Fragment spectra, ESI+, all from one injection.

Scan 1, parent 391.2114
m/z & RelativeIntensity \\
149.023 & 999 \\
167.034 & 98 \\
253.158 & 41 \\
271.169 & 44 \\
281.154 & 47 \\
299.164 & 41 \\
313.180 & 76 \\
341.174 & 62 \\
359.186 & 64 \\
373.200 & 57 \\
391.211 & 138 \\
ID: Ion formula C22H31O6+; adduct and structure open. Confidence 1.00. Elutes at 9.6 min.
Fragment ions: 149.023: C8H5O3+ | 167.034: C8H7O4+ | 253.158: C18H21O+ | 271.169: C18H23O2+ | 281.154: C19H21O2+ | 299.164: C19H23O3+ loss of C3H8O3 | 313.180: C20H25O3+ loss of C2H6O3 | 341.174: C21H25O4+ loss of CH6O2 | 359.186: C21H27O5+ loss of CH4O | 391.211: C22H31O6+ precursor

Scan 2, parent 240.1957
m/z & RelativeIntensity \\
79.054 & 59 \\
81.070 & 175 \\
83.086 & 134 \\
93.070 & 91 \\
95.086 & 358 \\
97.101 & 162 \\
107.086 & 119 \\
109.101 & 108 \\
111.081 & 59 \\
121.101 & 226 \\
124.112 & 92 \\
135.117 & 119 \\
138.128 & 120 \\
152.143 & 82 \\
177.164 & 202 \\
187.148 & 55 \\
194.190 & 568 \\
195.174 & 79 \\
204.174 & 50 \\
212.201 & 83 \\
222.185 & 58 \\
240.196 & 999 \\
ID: Ion formula C14H26NO2+; adduct and structure open. Confidence 1.00. Elutes at 9.7 min.
Fragment ions: 79.054: C6H7+ | 81.070: C6H9+ | 83.086: C6H11+ | 93.070: C7H9+ | 95.086: C7H11+ | 97.101: C7H13+ | 107.086: C8H11+ | 109.101: C8H13+ | 111.081: C7H11O+ | 121.101: C9H13+ | 124.112: C8H14N+ | 135.117: C10H15+ | 138.128: C9H16N+ | 152.143: C10H18N+ loss of C4H8O2 | 177.164: C13H21+ loss of CH5NO2 | 187.148: C14H19+ loss of 2 H2O + NH3 | 194.190: C13H24N+ loss of CH2O2 | 195.174: C13H23O+ loss of CH3NO | 204.174: C14H22N+ loss of 2 H2O | 212.201: C13H26NO+ loss of CO | 222.185: C14H24NO+ loss of H2O | 240.196: C14H26NO2+ precursor

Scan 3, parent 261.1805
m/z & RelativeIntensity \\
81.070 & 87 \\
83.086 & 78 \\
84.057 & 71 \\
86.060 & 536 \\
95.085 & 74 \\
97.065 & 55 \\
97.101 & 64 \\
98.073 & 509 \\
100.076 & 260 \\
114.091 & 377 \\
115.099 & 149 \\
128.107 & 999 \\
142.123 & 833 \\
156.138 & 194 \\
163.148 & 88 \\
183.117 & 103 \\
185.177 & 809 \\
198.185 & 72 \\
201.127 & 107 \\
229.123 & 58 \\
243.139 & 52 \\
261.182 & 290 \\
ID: Likely formula C12H24N2O4 ([M+H]+, ion C12H25N2O4+). Confidence 0.91. Elutes at 9.7 min.
Fragment ions: 81.070: C6H9+ | 83.086: C6H11+ | 86.060: C4H8NO+ | 95.085: C7H11+ | 97.065: C6H9O+ | 97.101: C7H13+ | 100.076: C5H10NO+ | 114.091: C6H12NO+ | 128.107: C7H14NO+ | 142.123: C8H16NO+ | 156.138: C9H18NO+ | 261.182: C12H25N2O4+ precursor

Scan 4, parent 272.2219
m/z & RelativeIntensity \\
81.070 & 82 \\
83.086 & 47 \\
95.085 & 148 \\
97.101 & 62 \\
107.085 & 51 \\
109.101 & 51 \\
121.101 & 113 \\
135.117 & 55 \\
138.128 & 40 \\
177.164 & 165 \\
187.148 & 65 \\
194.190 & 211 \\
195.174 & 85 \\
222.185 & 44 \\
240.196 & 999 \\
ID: Ion formula C15H30NO3+; adduct and structure open. Confidence 1.00. Elutes at 9.7 min.
Fragment ions: 81.070: C6H9+ | 83.086: C6H11+ | 95.085: C7H11+ | 97.101: C7H13+ | 107.085: C8H11+ | 109.101: C8H13+ | 121.101: C9H13+ | 135.117: C10H15+ | 138.128: C9H16N+ | 177.164: C13H21+ loss of C2H9NO3 | 187.148: C14H19+ loss of CH11NO3 | 194.190: C13H24N+ loss of C2H6O3 | 195.174: C13H23O+ loss of C2H7NO2 | 222.185: C14H24NO+ loss of CH6O2 | 240.196: C14H26NO2+ loss of CH4O

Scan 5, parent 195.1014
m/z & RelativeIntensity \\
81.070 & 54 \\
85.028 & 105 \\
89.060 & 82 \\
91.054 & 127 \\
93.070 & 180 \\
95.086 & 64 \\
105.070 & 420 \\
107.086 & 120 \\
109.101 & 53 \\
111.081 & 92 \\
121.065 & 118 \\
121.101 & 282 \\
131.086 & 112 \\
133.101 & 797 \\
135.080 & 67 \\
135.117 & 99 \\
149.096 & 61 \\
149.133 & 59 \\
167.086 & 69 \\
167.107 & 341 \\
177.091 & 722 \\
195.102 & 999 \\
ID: Ion formula C11H15O3+; adduct and structure open. Confidence 0.99. Elutes at 9.7 min.
Fragment ions: 81.070: C6H9+ | 85.028: C4H5O2+ | 91.054: C7H7+ | 93.070: C7H9+ | 95.086: C7H11+ | 105.070: C8H9+ loss of C3H6O3 | 107.086: C8H11+ loss of C3H4O3 | 109.101: C8H13+ loss of C3H2O3 | 111.081: C7H11O+ loss of C4H4O2 | 121.065: C8H9O+ loss of C3H6O2 | 121.101: C9H13+ loss of C2H2O3 | 131.086: C10H11+ loss of CH2O2 + H2O | 133.101: C10H13+ loss of CH2O3 | 135.080: C9H11O+ loss of C2H4O2 | 149.096: C10H13O+ loss of CH2O2 | 167.107: C10H15O2+ loss of CO | 177.091: C11H13O2+ loss of H2O | 195.102: C11H15O3+ precursor

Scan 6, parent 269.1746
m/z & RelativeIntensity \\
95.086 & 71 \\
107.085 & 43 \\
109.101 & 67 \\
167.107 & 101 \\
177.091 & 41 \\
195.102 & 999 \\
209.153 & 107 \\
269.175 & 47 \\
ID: Ion formula C15H25O4+; adduct and structure open. Confidence 1.00. Elutes at 9.7 min.
Fragment ions: 95.086: C7H11+ | 107.085: C8H11+ | 109.101: C8H13+ | 167.107: C10H15O2+ | 195.102: C11H15O3+ loss of C4H10O | 209.153: C13H21O2+ loss of C2H4O2 | 269.175: C15H25O4+ precursor

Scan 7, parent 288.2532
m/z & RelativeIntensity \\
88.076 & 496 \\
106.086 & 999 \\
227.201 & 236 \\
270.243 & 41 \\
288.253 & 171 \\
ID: [M+H]+ of C16H33NO3: Lauryl diethanolamide, CCCCCCCCCCCC(=O)N(CCO)CCO, or an isomer much like it. Likely class: Fatty Acyls. Confidence 0.99. Elutes at 9.7 min.
Fragment ions: 88.076: C4H10NO+ | 106.086: C4H12NO2+ | 227.201: C14H27O2+ loss of C2H7NO | 270.243: C16H32NO2+ loss of H2O | 288.253: C16H34NO3+ precursor
Chance of each structure for C16H33NO3 [M+H]+: Lauryl diethanolamide, CCCCCCCCCCCC(=O)N(CCO)CCO: 16% | other: 84%

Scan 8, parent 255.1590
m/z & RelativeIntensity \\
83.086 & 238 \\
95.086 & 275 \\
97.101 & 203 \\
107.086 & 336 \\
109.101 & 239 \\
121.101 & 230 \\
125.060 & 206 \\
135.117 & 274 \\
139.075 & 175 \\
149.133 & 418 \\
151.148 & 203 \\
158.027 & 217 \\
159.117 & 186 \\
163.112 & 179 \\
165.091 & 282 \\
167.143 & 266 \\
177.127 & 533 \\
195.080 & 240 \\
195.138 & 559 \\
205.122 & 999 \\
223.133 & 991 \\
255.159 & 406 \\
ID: Likely formula C14H22O4 ([M+H]+, ion C14H23O4+). Confidence 0.95. Elutes at 9.7 min.
Fragment ions: 83.086: C6H11+ | 95.086: C7H11+ | 97.101: C7H13+ | 107.086: C8H11+ | 109.101: C8H13+ | 121.101: C9H13+ | 125.060: C7H9O2+ | 135.117: C10H15+ | 139.075: C8H11O2+ | 149.133: C11H17+ | 151.148: C11H19+ | 159.117: C12H15+ loss of C2H8O4 | 163.112: C11H15O+ loss of C3H8O3 | 165.091: C10H13O2+ loss of C4H10O2 | 167.143: C11H19O+ loss of C3H4O3 | 177.127: C12H17O+ loss of C2H6O3 | 195.138: C12H19O2+ loss of C2H4O2 | 205.122: C13H17O2+ loss of CH6O2 | 223.133: C13H19O3+ loss of CH4O | 255.159: C14H23O4+ precursor

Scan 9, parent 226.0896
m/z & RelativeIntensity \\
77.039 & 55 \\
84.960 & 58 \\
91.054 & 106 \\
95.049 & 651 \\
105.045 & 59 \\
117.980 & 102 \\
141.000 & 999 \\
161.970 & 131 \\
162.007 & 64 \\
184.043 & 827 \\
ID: Likely formula C11H15NO2S ([M+H]+, ion C11H16NO2S+). Likely class: Benzene and substituted derivatives. Confidence 0.91. Elutes at 9.8 min.
Fragment ions: 77.039: C6H5+ | 91.054: C7H7+ | 95.049: C6H7O+ | 141.000: C6H5O2S+ loss of C5H11N | 184.043: C8H10NO2S+ loss of C3H6
Chance of each structure for C11H15NO2S [M+H]+: N-pent-4-en-2-ylbenzenesulfonamide, C=CCC(C)NS(=O)(=O)c1ccccc1: 16% | other: 84%

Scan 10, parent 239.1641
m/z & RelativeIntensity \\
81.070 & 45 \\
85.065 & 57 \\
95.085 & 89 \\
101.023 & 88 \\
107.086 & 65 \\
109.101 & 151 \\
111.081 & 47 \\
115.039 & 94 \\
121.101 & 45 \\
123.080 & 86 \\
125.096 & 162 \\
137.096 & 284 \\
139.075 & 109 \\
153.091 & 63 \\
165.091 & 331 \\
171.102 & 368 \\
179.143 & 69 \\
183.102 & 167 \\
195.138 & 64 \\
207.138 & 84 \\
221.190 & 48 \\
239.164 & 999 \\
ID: Ion formula C14H23O3+; adduct and structure open. Confidence 0.99. Elutes at 9.8 min.
Fragment ions: 81.070: C6H9+ | 85.065: C5H9O+ | 95.085: C7H11+ | 101.023: C4H5O3+ | 107.086: C8H11+ | 109.101: C8H13+ | 111.081: C7H11O+ | 115.039: C5H7O3+ | 121.101: C9H13+ | 123.080: C8H11O+ | 125.096: C8H13O+ | 137.096: C9H13O+ | 139.075: C8H11O2+ | 153.091: C9H13O2+ loss of C5H10O | 165.091: C10H13O2+ loss of C4H10O | 171.102: C9H15O3+ loss of C5H8 | 179.143: C12H19O+ loss of C2H4O2 | 183.102: C10H15O3+ loss of C4H8 | 195.138: C12H19O2+ loss of C2H4O | 207.138: C13H19O2+ loss of CH4O | 239.164: C14H23O3+ precursor

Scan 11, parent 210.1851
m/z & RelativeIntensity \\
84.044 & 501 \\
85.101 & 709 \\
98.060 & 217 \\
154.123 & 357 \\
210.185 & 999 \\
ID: Likely formula C13H23NO ([M+H]+, ion C13H24NO+). Confidence 0.92. Elutes at 9.8 min.
Fragment ions: 84.044: C4H6NO+ | 85.101: C6H13+ | 98.060: C5H8NO+ | 154.123: C9H16NO+ loss of C4H8 | 210.185: C13H24NO+ precursor

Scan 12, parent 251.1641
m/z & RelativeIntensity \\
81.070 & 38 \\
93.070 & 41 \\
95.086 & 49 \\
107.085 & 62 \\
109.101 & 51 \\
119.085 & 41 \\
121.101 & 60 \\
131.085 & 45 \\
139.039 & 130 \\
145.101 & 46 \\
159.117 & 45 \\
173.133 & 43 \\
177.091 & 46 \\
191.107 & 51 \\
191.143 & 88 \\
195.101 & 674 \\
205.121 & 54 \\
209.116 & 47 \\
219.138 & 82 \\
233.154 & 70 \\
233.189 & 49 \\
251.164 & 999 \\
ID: Ion formula C15H23O3+; adduct and structure open. Confidence 1.00. Elutes at 9.8 min.
Fragment ions: 81.070: C6H9+ | 93.070: C7H9+ | 95.086: C7H11+ | 107.085: C8H11+ | 109.101: C8H13+ | 119.085: C9H11+ | 121.101: C9H13+ | 131.085: C10H11+ | 139.039: C7H7O3+ | 145.101: C11H13+ | 159.117: C12H15+ loss of C3H8O3 | 173.133: C13H17+ loss of C2H6O3 | 177.091: C11H13O2+ loss of C4H10O | 191.107: C12H15O2+ loss of C3H8O | 191.143: C13H19O+ loss of C2H4O2 | 195.101: C11H15O3+ loss of C4H8 | 205.121: C13H17O2+ loss of C2H6O | 219.138: C14H19O2+ loss of CH4O | 233.154: C15H21O2+ loss of H2O | 251.164: C15H23O3+ precursor

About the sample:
Source given for the study: environmental samples
Acquired on: Q Exactive
Run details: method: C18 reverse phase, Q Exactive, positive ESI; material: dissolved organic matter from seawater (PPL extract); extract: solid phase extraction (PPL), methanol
Project: Lab ETNP 2017 and 2018
Tags: DOM, marine metabolomes
